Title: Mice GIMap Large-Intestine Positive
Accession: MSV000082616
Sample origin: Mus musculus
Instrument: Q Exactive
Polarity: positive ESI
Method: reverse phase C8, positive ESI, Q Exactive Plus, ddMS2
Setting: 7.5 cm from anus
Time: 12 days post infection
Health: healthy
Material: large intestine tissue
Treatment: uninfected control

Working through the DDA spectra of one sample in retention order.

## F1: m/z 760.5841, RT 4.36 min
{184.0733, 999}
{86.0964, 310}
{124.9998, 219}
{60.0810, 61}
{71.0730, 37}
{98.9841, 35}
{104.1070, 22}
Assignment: phosphatidylcholine; PC 34:1; C42H82NO8P; [M+H]+. Only the total of carbons and double bonds is known.
Assigned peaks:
- m/z 60.0810 C3H10N+
- m/z 86.0964 C5H12N+
- m/z 124.9998 C2H6O4P+
- m/z 184.0733 C5H15NO4P+

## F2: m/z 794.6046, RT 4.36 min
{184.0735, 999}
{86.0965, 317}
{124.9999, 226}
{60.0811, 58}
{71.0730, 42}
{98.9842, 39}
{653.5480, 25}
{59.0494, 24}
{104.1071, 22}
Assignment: The ion is C44H86NNaO7P+. Another ion of the same compound would help confirm this.
Assigned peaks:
- m/z 60.0811 C3H10N+
- m/z 86.0965 C5H12N+

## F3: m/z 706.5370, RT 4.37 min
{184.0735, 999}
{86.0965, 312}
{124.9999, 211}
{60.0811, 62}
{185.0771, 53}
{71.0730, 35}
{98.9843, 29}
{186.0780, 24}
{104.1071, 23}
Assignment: PC 30:0, C38H76NO8P, [M+H]+; phosphatidylcholine by its class-specific fragments.
Assigned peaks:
- m/z 60.0811 C3H10N+
- m/z 86.0965 C5H12N+
- m/z 124.9999 C2H6O4P+
- m/z 184.0735 C5H15NO4P+

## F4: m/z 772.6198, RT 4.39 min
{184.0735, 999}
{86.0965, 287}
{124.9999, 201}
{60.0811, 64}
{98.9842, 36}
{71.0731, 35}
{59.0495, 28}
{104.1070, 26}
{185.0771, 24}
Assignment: Lipid: PC O-36:2 (C44H86NO7P, [M+H]+).
Assigned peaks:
- m/z 60.0811 C3H10N+
- m/z 86.0965 C5H12N+
- m/z 124.9999 C2H6O4P+
- m/z 184.0735 C5H15NO4P+

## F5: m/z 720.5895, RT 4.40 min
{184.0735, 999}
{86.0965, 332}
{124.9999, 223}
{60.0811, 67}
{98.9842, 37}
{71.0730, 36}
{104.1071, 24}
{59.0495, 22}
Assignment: Level 3: PC O-32:0 | C40H82NO7P | [M+H]+.
Assigned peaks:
- m/z 60.0811 C3H10N+
- m/z 86.0965 C5H12N+
- m/z 124.9999 C2H6O4P+
- m/z 184.0735 C5H15NO4P+
